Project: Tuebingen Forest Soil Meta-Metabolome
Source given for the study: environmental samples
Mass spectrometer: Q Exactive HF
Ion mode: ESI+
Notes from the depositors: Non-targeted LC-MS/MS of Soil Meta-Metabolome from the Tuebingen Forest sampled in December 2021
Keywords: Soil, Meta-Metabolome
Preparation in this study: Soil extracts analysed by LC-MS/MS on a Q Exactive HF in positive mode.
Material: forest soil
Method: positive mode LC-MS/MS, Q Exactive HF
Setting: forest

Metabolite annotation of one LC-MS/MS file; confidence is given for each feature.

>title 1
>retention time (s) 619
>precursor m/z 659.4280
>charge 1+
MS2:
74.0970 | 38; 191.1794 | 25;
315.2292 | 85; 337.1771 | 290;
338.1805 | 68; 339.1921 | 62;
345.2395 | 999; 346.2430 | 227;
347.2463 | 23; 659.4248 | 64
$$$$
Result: Not annotated.

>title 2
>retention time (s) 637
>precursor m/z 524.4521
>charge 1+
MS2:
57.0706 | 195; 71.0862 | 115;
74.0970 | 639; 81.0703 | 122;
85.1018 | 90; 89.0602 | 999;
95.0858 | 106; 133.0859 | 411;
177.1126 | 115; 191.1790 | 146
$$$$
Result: Composition C28H62NO7+; not identified further. Class: Organooxygen compounds. Estimated probability 0.99.
Peaks:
57.0706 C4H9+
71.0862 C5H11+
81.0703 C6H9+
85.1018 C6H13+
95.0858 C7H11+
191.1790 C14H23+

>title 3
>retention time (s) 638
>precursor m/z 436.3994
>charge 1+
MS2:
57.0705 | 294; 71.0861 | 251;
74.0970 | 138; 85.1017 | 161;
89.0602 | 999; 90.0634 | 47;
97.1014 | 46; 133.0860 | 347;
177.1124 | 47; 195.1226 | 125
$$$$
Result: Ion C24H54NO5+, likely [M+NH4]+ of C24H50O5; structure open. Class: Organooxygen compounds. Estimated probability 0.92.
Peaks:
57.0705 C4H9+
71.0861 C5H11+
85.1017 C6H13+
97.1014 C7H13+
195.1226 C8H19O5+
Chance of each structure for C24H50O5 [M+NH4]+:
2-[2-[2-(2-hexadecoxyethoxy)ethoxy]ethoxy]ethanol, CCCCCCCCCCCCCCCCOCCOCCOCCOCCO: 0.49
something else: 0.51

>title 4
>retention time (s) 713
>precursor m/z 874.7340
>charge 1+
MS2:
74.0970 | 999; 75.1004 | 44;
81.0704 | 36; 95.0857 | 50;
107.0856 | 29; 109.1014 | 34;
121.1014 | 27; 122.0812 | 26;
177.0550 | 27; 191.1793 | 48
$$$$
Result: No annotation.

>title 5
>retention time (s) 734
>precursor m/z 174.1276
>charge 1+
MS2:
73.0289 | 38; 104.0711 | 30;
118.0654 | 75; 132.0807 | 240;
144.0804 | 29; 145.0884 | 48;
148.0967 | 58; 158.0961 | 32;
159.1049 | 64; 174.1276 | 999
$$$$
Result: Ion C12H16N+, likely [M+H]+ of C12H15N; structure open. Estimated probability 0.97.
Peaks:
118.0654 C8H8N+
132.0807 C9H10N+
144.0804 C10H10N+
158.0961 C11H12N+
159.1049 C11H13N+•
174.1276 precursor
Chance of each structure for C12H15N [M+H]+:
2,2,4-Trimethyl-1,2-dihydroquinoline, CC1=CC(C)(C)Nc2ccccc21: 0.35
8b-methyl-2,3,3a,4-tetrahydro-1H-cyclopenta[b]indole, CC12CCCC1Nc1ccccc12: 0.03
CC1Cc2cccc3c2N1C(C)C3: 0.03
something else: 0.59

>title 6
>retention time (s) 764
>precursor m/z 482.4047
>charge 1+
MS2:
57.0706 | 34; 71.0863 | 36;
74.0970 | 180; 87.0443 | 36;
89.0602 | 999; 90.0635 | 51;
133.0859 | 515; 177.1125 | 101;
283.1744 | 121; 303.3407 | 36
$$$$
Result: Ion C25H56NO7+, likely [M+NH4]+ of C25H52O7; structure open. Estimated probability 0.93.
Chance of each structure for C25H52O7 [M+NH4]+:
CCCCCCCCCCCCCOCCOCCOCCOCCOCCOCCO: 0.21
CCCCCCCCCCCC(C)OCCOCCOCCOCCOCCOCCO (in silico): 0.12
CC(C)CCCCCCCCCCOCCOCCOCCOCCOCCOCCO: 0.03
something else: 0.64

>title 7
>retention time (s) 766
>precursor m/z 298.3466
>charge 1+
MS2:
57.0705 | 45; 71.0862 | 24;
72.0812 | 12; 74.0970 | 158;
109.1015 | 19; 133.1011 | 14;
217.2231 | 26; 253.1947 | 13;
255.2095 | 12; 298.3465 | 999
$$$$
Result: Composition C20H44N+; not identified further. Class: Organonitrogen compounds. Estimated probability 1.00.
Peaks:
57.0705 C4H9+
71.0862 C5H11+
72.0812 C4H10N+
74.0970 C4H12N+
298.3465 precursor

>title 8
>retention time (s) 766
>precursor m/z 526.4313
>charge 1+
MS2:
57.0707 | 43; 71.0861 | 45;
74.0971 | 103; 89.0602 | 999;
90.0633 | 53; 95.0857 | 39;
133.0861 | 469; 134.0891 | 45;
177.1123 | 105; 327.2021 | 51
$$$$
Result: Ion C27H60NO8+, likely [M+NH4]+ of C27H56O8; structure open. Estimated probability 0.94.
Peaks:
57.0707 C4H9+
71.0861 C5H11+
327.2021 C14H31O8+
Chance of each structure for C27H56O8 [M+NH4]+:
CCCCCCCCCCCCCOCCOCCOCCOCCOCCOCCOCCO: 0.19
CCCCCCCCCCCC(C)OCCOCCOCCOCCOCCOCCOCCO (in silico): 0.10
something else: 0.71

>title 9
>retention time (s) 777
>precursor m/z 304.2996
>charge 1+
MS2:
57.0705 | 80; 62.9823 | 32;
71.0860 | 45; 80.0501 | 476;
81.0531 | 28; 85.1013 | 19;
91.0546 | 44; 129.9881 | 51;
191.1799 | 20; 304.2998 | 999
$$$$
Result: Cetylpyridinium, CCCCCCCCCCCCCCCC[n+]1ccccc1 or a close isomer (C21H38N, [M]+). Class: Pyridines and derivatives. Estimated probability 0.91.
Peaks:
57.0705 C4H9+
71.0860 C5H11+
80.0501 C5H6N+
85.1013 C6H13+
91.0546 C7H7+
191.1799 C14H23+
304.2998 precursor
Chance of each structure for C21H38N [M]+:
Cetylpyridinium, CCCCCCCCCCCCCCCC[n+]1ccccc1: 0.91
something else: 0.09

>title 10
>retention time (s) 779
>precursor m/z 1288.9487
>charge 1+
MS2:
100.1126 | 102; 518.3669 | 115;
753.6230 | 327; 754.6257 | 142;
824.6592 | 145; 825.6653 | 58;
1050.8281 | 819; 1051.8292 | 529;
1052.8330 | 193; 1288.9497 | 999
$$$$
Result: Unassigned.

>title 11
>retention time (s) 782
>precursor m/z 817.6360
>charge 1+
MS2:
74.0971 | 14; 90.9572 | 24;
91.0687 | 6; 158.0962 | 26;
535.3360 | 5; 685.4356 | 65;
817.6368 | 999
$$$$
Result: Not annotated.

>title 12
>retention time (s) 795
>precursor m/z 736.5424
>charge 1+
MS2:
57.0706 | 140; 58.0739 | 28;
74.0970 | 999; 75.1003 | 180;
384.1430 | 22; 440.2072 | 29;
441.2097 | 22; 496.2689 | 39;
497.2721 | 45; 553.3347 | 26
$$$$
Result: No annotation.

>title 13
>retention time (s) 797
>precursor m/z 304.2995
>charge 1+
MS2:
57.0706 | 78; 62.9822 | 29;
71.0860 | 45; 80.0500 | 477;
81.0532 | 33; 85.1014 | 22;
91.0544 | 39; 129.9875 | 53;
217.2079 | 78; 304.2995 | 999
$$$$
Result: Cetylpyridinium, CCCCCCCCCCCCCCCC[n+]1ccccc1 or a close isomer (C21H38N, [M]+). Estimated probability 0.90.
Peaks:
57.0706 C4H9+
71.0860 C5H11+
80.0500 C5H6N+
85.1014 C6H13+
91.0544 C7H7+
304.2995 precursor
Chance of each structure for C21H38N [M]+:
Cetylpyridinium, CCCCCCCCCCCCCCCC[n+]1ccccc1: 0.90
something else: 0.10

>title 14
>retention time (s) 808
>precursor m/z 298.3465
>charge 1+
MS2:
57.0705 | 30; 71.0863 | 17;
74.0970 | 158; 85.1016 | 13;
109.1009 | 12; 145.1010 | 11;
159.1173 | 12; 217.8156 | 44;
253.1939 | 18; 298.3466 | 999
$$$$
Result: Composition C20H44N+; not identified further. Class: Organonitrogen compounds. Estimated probability 1.00.
Peaks:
57.0705 C4H9+
71.0863 C5H11+
74.0970 C4H12N+
85.1016 C6H13+
298.3466 precursor

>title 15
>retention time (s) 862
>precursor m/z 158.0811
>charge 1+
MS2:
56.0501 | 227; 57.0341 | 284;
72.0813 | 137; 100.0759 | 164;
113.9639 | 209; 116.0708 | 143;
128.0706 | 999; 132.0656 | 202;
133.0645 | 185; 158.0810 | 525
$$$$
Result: Composition C7H12NO3+; not identified further. Estimated probability 0.97.
Peaks:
56.0501 C3H6N+
57.0341 C3H5O+
72.0813 C4H10N+
100.0759 C5H10NO+
116.0708 C5H10NO2+
128.0706 C6H10NO2+
132.0656 C5H10NO3+
158.0810 precursor

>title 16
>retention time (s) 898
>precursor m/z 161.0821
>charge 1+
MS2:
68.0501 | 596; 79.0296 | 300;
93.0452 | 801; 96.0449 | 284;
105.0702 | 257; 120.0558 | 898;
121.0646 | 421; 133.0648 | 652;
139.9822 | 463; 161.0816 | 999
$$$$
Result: Composition C8H9N4+; not identified further. Estimated probability 0.96.
Peaks:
68.0501 C4H6N+
79.0296 C4H3N2+
93.0452 C5H5N2+
120.0558 C6H6N3+
121.0646 C6H7N3+•
161.0816 precursor
